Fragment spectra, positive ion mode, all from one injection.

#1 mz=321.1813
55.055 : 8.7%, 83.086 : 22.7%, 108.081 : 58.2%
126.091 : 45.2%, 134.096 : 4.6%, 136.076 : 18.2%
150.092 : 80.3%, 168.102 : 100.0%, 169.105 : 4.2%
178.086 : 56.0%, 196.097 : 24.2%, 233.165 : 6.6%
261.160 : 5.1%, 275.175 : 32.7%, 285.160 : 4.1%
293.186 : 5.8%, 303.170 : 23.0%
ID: C17H25N2O4+; most likely C17H24N2O4 as [M+H]+. No structure assigned. It comes off at 3.6 min.
Peak formulas, by exact mass: 55.055 = C4H7+ | 83.086 = C6H11+ | 108.081 = C7H10N+ | 126.091 = C7H12NO+ | 134.096 = C9H12N+ | 136.076 = C8H10NO+ | 150.092 = C9H12NO+ | 168.102 = C9H14NO2+ | 178.086 = C10H12NO2+ | 196.097 = C10H14NO3+ | 233.165 = C14H21N2O+ | 261.160 = C15H21N2O2+ | 275.175 = C16H23N2O2+ | 285.160 = C17H21N2O2+ | 293.186 = C16H25N2O3+ | 303.170 = C17H23N2O3+

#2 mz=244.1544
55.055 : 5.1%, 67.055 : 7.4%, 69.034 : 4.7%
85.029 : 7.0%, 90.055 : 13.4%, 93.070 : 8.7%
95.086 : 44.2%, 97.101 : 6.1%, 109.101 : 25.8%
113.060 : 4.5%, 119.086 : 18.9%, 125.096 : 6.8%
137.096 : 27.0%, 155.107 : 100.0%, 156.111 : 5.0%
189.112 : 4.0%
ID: Composition C12H22NO4+; not identified further. It comes off at 3.7 min.
Peak formulas, by exact mass: 55.055 = C4H7+ | 67.055 = C5H7+ | 69.034 = C4H5O+ | 85.029 = C4H5O2+ | 90.055 = C3H8NO2+ | 93.070 = C7H9+ | 95.086 = C7H11+ | 97.101 = C7H13+ | 109.101 = C8H13+ | 113.060 = C6H9O2+ | 119.086 = C9H11+ | 125.096 = C8H13O+ | 137.096 = C9H13O+ | 155.107 = C9H15O2+ | 189.112 = C9H17O4+

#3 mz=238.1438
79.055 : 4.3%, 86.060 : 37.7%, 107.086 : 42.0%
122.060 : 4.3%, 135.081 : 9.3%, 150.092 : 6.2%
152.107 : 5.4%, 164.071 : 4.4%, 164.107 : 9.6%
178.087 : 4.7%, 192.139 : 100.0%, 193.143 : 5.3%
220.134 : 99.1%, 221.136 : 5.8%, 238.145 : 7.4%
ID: C13H20NO3+; most likely C13H19NO3 as [M+H]+. No structure assigned. It comes off at 3.7 min.
Peak formulas, by exact mass: 79.055 = C6H7+ | 86.060 = C4H8NO+ | 107.086 = C8H11+ | 122.060 = C7H8NO+ | 135.081 = C9H11O+ | 150.092 = C9H12NO+ | 152.107 = C9H14NO+ | 164.071 = C9H10NO2+ | 164.107 = C10H14NO+ | 178.087 = C10H12NO2+ | 192.139 = C12H18NO+ | 220.134 = C13H18NO2+ | 238.145 = C13H20NO3+ precursor

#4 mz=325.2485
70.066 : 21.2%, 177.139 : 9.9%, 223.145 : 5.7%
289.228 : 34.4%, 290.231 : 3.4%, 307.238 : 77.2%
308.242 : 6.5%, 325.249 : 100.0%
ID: C18H33N2O3+; most likely C18H32N2O3 as [M+H]+. No structure assigned. It comes off at 3.7 min.
Peak formulas, by exact mass: 70.066 = C4H8N+ | 177.139 = C11H17N2+ | 223.145 = C12H19N2O2+ | 289.228 = C18H29N2O+ | 307.238 = C18H31N2O2+ | 325.249 = C18H33N2O3+ precursor

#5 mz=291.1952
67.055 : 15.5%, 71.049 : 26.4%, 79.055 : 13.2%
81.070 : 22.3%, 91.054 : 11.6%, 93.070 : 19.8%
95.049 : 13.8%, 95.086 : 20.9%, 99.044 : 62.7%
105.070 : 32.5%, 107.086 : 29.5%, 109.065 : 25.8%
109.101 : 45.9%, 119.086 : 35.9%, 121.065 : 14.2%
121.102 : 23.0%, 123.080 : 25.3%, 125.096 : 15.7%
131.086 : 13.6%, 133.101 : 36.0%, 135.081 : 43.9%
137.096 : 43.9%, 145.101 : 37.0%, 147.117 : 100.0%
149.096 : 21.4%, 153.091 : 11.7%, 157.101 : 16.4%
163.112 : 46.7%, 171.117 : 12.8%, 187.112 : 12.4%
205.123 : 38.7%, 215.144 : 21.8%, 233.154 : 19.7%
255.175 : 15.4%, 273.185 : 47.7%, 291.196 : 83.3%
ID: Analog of Normethandrone (CC1(O)CCC2C3CCC4=CC(=O)CCC4C3CCC21C); mass difference +1.9793, +O -CH2. So [M+H]+ of C18H26O3. Treat the relationship as a lead only. It comes off at 3.7 min.
Peak formulas, by exact mass: 67.055 = C5H7+ | 71.049 = C4H7O+ | 79.055 = C6H7+ | 81.070 = C6H9+ | 91.054 = C7H7+ | 93.070 = C7H9+ | 95.049 = C6H7O+ | 95.086 = C7H11+ | 105.070 = C8H9+ | 107.086 = C8H11+ | 109.065 = C7H9O+ | 109.101 = C8H13+ | 119.086 = C9H11+ | 121.065 = C8H9O+ | 121.102 = C9H13+ | 123.080 = C8H11O+ | 125.096 = C8H13O+ | 131.086 = C10H11+ | 133.101 = C10H13+ | 135.081 = C9H11O+ | 137.096 = C9H13O+ | 145.101 = C11H13+ | 147.117 = C11H15+ | 149.096 = C10H13O+ | 157.101 = C12H13+ | 163.112 = C11H15O+ | 171.117 = C13H15+ | 187.112 = C13H15O+ | 215.144 = C15H19O+ | 233.154 = C15H21O2+ | 255.175 = C18H23O+ | 273.185 = C18H25O2+ | 291.196 = C18H27O3+ precursor

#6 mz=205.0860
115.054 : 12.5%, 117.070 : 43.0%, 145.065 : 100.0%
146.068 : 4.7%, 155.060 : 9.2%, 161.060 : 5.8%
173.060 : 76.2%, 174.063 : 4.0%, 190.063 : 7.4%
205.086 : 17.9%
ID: Composition C12H13O3+; not identified further. It comes off at 3.8 min.
Peak formulas, by exact mass: 115.054 = C9H7+ | 117.070 = C9H9+ | 145.065 = C10H9O+ | 161.060 = C10H9O2+ | 173.060 = C11H9O2+ | 205.086 = C12H13O3+ precursor

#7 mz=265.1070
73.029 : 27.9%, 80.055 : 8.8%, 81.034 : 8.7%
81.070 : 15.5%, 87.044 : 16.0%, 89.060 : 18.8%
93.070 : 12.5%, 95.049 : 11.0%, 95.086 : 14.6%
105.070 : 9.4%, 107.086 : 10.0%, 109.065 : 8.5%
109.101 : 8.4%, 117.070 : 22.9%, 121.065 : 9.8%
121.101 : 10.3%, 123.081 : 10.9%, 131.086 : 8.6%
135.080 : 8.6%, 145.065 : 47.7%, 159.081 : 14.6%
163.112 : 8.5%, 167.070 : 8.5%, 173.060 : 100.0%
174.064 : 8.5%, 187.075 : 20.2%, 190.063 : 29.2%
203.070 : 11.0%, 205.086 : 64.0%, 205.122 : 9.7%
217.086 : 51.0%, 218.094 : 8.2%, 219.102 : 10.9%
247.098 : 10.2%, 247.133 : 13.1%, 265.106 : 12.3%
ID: Composition C14H17O5+; not identified further. It comes off at 3.8 min.
Peak formulas, by exact mass: 73.029 = C3H5O2+ | 81.034 = C5H5O+ | 81.070 = C6H9+ | 87.044 = C4H7O2+ | 89.060 = C4H9O2+ | 93.070 = C7H9+ | 95.049 = C6H7O+ | 95.086 = C7H11+ | 105.070 = C8H9+ | 107.086 = C8H11+ | 109.065 = C7H9O+ | 109.101 = C8H13+ | 117.070 = C9H9+ | 121.065 = C8H9O+ | 121.101 = C9H13+ | 123.081 = C8H11O+ | 131.086 = C10H11+ | 135.080 = C9H11O+ | 145.065 = C10H9O+ | 159.081 = C11H11O+ | 163.112 = C11H15O+ | 167.070 = C9H11O3+ | 173.060 = C11H9O2+ | 187.075 = C12H11O2+ | 190.063 = C11H10O3+• | 203.070 = C12H11O3+ | 205.086 = C12H13O3+ | 217.086 = C13H13O3+ | 219.102 = C13H15O3+ | 265.106 = C14H17O5+ precursor

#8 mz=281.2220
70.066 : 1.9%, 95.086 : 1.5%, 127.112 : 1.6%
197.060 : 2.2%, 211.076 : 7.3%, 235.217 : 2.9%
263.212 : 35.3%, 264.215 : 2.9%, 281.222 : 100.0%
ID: C16H29N2O2+; most likely C16H28N2O2 as [M+H]+. No structure assigned. It comes off at 3.8 min.
Peak formulas, by exact mass: 70.066 = C4H8N+ | 95.086 = C7H11+ | 127.112 = C8H15O+ | 235.217 = C15H27N2+ | 263.212 = C16H27N2O+ | 281.222 = C16H29N2O2+ precursor

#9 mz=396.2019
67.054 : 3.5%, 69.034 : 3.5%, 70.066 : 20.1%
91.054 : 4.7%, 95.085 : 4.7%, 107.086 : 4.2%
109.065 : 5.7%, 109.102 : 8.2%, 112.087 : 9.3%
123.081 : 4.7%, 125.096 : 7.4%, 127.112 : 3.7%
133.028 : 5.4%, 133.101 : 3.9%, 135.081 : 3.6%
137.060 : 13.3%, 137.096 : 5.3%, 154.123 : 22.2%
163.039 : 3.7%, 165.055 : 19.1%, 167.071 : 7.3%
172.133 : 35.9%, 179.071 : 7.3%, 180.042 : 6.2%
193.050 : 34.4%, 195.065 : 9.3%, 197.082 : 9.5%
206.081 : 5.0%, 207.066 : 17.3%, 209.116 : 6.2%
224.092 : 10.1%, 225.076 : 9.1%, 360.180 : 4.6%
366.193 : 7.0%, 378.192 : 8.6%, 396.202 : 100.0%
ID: Formula only (level 4): C20H29NO7, [M+H]+. It comes off at 3.8 min.
Peak formulas, by exact mass: 67.054 = C5H7+ | 69.034 = C4H5O+ | 70.066 = C4H8N+ | 91.054 = C7H7+ | 95.085 = C7H11+ | 107.086 = C8H11+ | 109.065 = C7H9O+ | 109.102 = C8H13+ | 123.081 = C8H11O+ | 125.096 = C8H13O+ | 127.112 = C8H15O+ | 133.028 = C8H5O2+ | 133.101 = C10H13+ | 135.081 = C9H11O+ | 137.060 = C8H9O2+ | 137.096 = C9H13O+ | 154.123 = C9H16NO+ | 163.039 = C9H7O3+ | 165.055 = C9H9O3+ | 167.071 = C9H11O3+ | 172.133 = C9H18NO2+ | 179.071 = C10H11O3+ | 180.042 = C9H8O4+• | 193.050 = C10H9O4+ | 195.065 = C10H11O4+ | 197.082 = C10H13O4+ | 206.081 = C11H12NO3+ | 207.066 = C11H11O4+ | 224.092 = C11H14NO4+ | 225.076 = C11H13O5+ | 360.180 = C20H26NO5+ | 366.193 = C19H28NO6+ | 378.192 = C20H28NO6+ | 396.202 = C20H30NO7+ precursor

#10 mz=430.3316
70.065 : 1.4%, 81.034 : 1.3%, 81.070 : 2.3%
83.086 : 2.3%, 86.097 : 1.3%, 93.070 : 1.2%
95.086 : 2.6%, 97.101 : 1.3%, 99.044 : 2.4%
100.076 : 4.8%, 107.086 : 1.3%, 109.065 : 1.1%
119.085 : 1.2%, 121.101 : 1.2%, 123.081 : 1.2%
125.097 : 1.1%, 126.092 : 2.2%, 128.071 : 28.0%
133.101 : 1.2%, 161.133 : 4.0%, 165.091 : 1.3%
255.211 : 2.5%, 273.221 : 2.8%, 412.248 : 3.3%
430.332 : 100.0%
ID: Composition C27H44NO3+; not identified further. It comes off at 3.9 min.
Peak formulas, by exact mass: 70.065 = C4H8N+ | 81.034 = C5H5O+ | 81.070 = C6H9+ | 83.086 = C6H11+ | 86.097 = C5H12N+ | 93.070 = C7H9+ | 95.086 = C7H11+ | 97.101 = C7H13+ | 99.044 = C5H7O2+ | 100.076 = C5H10NO+ | 107.086 = C8H11+ | 109.065 = C7H9O+ | 119.085 = C9H11+ | 121.101 = C9H13+ | 123.081 = C8H11O+ | 125.097 = C8H13O+ | 126.092 = C7H12NO+ | 128.071 = C6H10NO2+ | 133.101 = C10H13+ | 161.133 = C12H17+ | 165.091 = C10H13O2+ | 255.211 = C19H27+ | 273.221 = C19H29O+ | 430.332 = C27H44NO3+ precursor

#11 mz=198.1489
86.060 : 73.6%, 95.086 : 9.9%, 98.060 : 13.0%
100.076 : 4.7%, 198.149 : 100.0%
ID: Composition C11H20NO2+; not identified further. Likely class: Pyrrolidines. It comes off at 3.9 min.
Peak formulas, by exact mass: 86.060 = C4H8NO+ | 95.086 = C7H11+ | 98.060 = C5H8NO+ | 100.076 = C5H10NO+ | 198.149 = C11H20NO2+ precursor

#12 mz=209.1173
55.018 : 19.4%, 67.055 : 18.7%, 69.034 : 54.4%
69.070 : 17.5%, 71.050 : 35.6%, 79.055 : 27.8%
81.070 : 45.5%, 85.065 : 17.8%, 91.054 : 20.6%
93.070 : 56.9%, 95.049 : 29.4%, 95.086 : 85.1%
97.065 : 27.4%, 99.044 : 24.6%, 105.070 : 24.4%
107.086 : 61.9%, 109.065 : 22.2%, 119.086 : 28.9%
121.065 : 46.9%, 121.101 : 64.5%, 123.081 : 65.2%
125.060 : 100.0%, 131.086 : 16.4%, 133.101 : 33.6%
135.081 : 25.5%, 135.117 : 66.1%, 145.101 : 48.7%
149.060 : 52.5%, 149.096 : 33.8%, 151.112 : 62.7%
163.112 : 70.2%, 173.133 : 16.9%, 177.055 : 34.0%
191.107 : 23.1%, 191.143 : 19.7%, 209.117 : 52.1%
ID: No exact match. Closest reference: Dihydrojasmonic Acid, CCCCCC1C(=O)CCC1CC(=O)O ([M+H-2H2O]+ 177.1274), shifted by +31.9898 (+O2). That gives C12H17O3+. Treat the relationship as a lead only. It comes off at 3.9 min.
Peak formulas, by exact mass: 55.018 = C3H3O+ | 67.055 = C5H7+ | 69.034 = C4H5O+ | 69.070 = C5H9+ | 71.050 = C4H7O+ | 79.055 = C6H7+ | 81.070 = C6H9+ | 91.054 = C7H7+ | 93.070 = C7H9+ | 95.049 = C6H7O+ | 95.086 = C7H11+ | 97.065 = C6H9O+ | 99.044 = C5H7O2+ | 105.070 = C8H9+ | 107.086 = C8H11+ | 109.065 = C7H9O+ | 119.086 = C9H11+ | 121.065 = C8H9O+ | 121.101 = C9H13+ | 123.081 = C8H11O+ | 125.060 = C7H9O2+ | 131.086 = C10H11+ | 133.101 = C10H13+ | 135.081 = C9H11O+ | 135.117 = C10H15+ | 149.060 = C9H9O2+ | 149.096 = C10H13O+ | 191.107 = C12H15O2+ | 209.117 = C12H17O3+ precursor

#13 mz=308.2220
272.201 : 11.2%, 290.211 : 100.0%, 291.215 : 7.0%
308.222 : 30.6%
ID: C18H30NO3+; most likely C18H29NO3 as [M+H]+. No structure assigned. It comes off at 3.9 min.
Peak formulas, by exact mass: 272.201 = C18H26NO+ | 290.211 = C18H28NO2+ | 308.222 = C18H30NO3+ precursor
Possible structures for C18H29NO3 [M+H]+ (probability): O=C1CCCC=C1CCCCCCCC1=CC(O)C(CO)N1 (in silico) (0.06) | 1-hydroxy-12-(5-hydroxy-6-methylpyridin-2-yl)dodecan-6-one, Cc1nc(CCCCCCC(=O)CCCCCO)ccc1O (0.05) | something else (0.89)

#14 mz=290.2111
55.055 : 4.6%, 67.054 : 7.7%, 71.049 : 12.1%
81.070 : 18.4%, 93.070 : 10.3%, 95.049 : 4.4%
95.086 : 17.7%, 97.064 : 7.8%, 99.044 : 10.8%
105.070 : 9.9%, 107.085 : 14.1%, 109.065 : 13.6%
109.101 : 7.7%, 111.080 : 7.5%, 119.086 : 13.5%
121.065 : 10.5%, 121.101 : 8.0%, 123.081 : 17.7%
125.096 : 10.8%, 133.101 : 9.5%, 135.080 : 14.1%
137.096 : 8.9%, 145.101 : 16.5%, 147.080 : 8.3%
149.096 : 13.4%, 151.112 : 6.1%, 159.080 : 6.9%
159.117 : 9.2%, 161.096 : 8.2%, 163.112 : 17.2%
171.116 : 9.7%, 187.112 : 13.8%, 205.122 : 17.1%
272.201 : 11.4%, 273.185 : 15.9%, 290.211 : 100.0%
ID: Composition C18H28NO2+; not identified further. May be an in-source fragment of scan 13. It comes off at 3.9 min.
Peak formulas, by exact mass: 55.055 = C4H7+ | 67.054 = C5H7+ | 71.049 = C4H7O+ | 81.070 = C6H9+ | 93.070 = C7H9+ | 95.049 = C6H7O+ | 95.086 = C7H11+ | 97.064 = C6H9O+ | 99.044 = C5H7O2+ | 105.070 = C8H9+ | 107.085 = C8H11+ | 109.065 = C7H9O+ | 109.101 = C8H13+ | 111.080 = C7H11O+ | 119.086 = C9H11+ | 121.065 = C8H9O+ | 121.101 = C9H13+ | 123.081 = C8H11O+ | 125.096 = C8H13O+ | 133.101 = C10H13+ | 135.080 = C9H11O+ | 137.096 = C9H13O+ | 145.101 = C11H13+ | 147.080 = C10H11O+ | 149.096 = C10H13O+ | 151.112 = C10H15O+ | 159.080 = C11H11O+ | 159.117 = C12H15+ | 161.096 = C11H13O+ | 163.112 = C11H15O+ | 171.116 = C13H15+ | 187.112 = C13H15O+ | 205.122 = C13H17O2+ | 272.201 = C18H26NO+ | 273.185 = C18H25O2+ | 290.211 = C18H28NO2+ precursor

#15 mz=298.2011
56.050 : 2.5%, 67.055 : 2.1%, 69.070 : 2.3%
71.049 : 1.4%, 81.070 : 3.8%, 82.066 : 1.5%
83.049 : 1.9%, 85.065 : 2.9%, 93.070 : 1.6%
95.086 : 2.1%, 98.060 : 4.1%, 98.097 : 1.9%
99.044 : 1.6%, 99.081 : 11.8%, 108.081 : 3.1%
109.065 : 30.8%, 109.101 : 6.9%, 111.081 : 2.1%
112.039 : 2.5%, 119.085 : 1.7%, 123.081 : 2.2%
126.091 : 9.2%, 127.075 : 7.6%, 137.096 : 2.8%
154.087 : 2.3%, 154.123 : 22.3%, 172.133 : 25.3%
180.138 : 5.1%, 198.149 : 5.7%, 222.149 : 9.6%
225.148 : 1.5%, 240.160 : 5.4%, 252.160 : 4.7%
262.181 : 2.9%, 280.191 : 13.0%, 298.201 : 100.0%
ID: Composition C16H28NO4+; not identified further. It comes off at 3.9 min.
Peak formulas, by exact mass: 56.050 = C3H6N+ | 67.055 = C5H7+ | 69.070 = C5H9+ | 71.049 = C4H7O+ | 81.070 = C6H9+ | 82.066 = C5H8N+ | 83.049 = C5H7O+ | 85.065 = C5H9O+ | 93.070 = C7H9+ | 95.086 = C7H11+ | 98.060 = C5H8NO+ | 98.097 = C6H12N+ | 99.044 = C5H7O2+ | 99.081 = C6H11O+ | 108.081 = C7H10N+ | 109.065 = C7H9O+ | 109.101 = C8H13+ | 111.081 = C7H11O+ | 112.039 = C5H6NO2+ | 119.085 = C9H11+ | 123.081 = C8H11O+ | 126.091 = C7H12NO+ | 127.075 = C7H11O2+ | 137.096 = C9H13O+ | 154.087 = C8H12NO2+ | 154.123 = C9H16NO+ | 172.133 = C9H18NO2+ | 180.138 = C11H18NO+ | 198.149 = C11H20NO2+ | 222.149 = C13H20NO2+ | 225.148 = C13H21O3+ | 240.160 = C13H22NO3+ | 252.160 = C14H22NO3+ | 262.181 = C16H24NO2+ | 280.191 = C16H26NO3+ | 298.201 = C16H28NO4+ precursor

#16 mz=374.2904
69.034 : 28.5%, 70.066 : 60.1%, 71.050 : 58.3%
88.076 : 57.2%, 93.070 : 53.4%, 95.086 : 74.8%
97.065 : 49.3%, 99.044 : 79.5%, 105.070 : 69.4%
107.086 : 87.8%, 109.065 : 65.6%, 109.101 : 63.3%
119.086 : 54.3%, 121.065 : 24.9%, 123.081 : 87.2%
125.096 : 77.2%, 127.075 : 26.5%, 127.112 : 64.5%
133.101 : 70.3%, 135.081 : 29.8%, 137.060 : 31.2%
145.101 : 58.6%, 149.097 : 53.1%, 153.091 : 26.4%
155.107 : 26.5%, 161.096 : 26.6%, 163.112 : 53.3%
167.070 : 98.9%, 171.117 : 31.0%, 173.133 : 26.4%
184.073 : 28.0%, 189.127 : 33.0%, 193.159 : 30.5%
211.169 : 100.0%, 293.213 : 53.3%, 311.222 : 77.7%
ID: Formula only (level 4): ion C20H40NO5+; adduct uncertain. It comes off at 4.0 min.
Peak formulas, by exact mass: 69.034 = C4H5O+ | 71.050 = C4H7O+ | 93.070 = C7H9+ | 95.086 = C7H11+ | 97.065 = C6H9O+ | 99.044 = C5H7O2+ | 105.070 = C8H9+ | 107.086 = C8H11+ | 109.065 = C7H9O+ | 109.101 = C8H13+ | 119.086 = C9H11+ | 121.065 = C8H9O+ | 123.081 = C8H11O+ | 125.096 = C8H13O+ | 127.075 = C7H11O2+ | 127.112 = C8H15O+ | 133.101 = C10H13+ | 135.081 = C9H11O+ | 137.060 = C8H9O2+ | 145.101 = C11H13+ | 149.097 = C10H13O+ | 153.091 = C9H13O2+ | 155.107 = C9H15O2+ | 161.096 = C11H13O+ | 163.112 = C11H15O+ | 167.070 = C9H11O3+ | 171.117 = C13H15+ | 173.133 = C13H17+ | 184.073 = C9H12O4+• | 189.127 = C13H17O+ | 193.159 = C13H21O+ | 211.169 = C13H23O2+ | 293.213 = C18H29O3+ | 311.222 = C18H31O4+

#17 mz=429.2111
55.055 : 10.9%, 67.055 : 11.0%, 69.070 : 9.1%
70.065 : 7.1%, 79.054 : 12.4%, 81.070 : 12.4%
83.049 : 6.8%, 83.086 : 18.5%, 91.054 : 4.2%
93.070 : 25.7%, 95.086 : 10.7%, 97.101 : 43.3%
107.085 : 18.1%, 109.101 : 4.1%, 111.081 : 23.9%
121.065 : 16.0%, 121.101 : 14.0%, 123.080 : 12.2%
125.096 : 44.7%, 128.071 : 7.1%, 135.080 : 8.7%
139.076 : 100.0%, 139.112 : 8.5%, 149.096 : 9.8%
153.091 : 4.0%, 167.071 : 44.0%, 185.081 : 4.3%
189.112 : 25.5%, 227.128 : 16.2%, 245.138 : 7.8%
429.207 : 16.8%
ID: Composition C21H33O9+; not identified further. It comes off at 4.0 min.
Peak formulas, by exact mass: 55.055 = C4H7+ | 67.055 = C5H7+ | 69.070 = C5H9+ | 79.054 = C6H7+ | 81.070 = C6H9+ | 83.049 = C5H7O+ | 83.086 = C6H11+ | 91.054 = C7H7+ | 93.070 = C7H9+ | 95.086 = C7H11+ | 97.101 = C7H13+ | 107.085 = C8H11+ | 109.101 = C8H13+ | 111.081 = C7H11O+ | 121.065 = C8H9O+ | 121.101 = C9H13+ | 123.080 = C8H11O+ | 125.096 = C8H13O+ | 135.080 = C9H11O+ | 139.076 = C8H11O2+ | 139.112 = C9H15O+ | 149.096 = C10H13O+ | 153.091 = C9H13O2+ | 167.071 = C9H11O3+ | 185.081 = C9H13O4+ | 189.112 = C9H17O4+ | 227.128 = C12H19O4+ | 245.138 = C12H21O5+

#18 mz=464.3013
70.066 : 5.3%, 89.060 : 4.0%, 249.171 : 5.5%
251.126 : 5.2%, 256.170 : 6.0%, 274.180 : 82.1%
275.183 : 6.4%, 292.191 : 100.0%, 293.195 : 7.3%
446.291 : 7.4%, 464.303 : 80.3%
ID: Composition C26H42NO6+; not identified further. It comes off at 4.0 min.
Peak formulas, by exact mass: 70.066 = C4H8N+ | 256.170 = C17H22NO+ | 274.180 = C17H24NO2+ | 292.191 = C17H26NO3+ | 446.291 = C26H40NO5+ | 464.303 = C26H42NO6+ precursor

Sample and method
Source: Homo sapiens
Mass spectrometer: Q Exactive
Preparation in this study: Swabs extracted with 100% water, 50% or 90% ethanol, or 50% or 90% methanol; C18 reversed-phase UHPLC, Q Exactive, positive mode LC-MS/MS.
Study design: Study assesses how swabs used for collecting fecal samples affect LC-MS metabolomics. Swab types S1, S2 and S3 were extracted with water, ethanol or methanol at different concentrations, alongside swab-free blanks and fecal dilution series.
This injection: extract: 50% methanol; method: C18 RP-UHPLC Q Exactive positive; material: feces; swab type: S3
Project: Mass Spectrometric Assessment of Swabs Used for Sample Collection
Tags: Swab, metabolomics, GNPS, feces
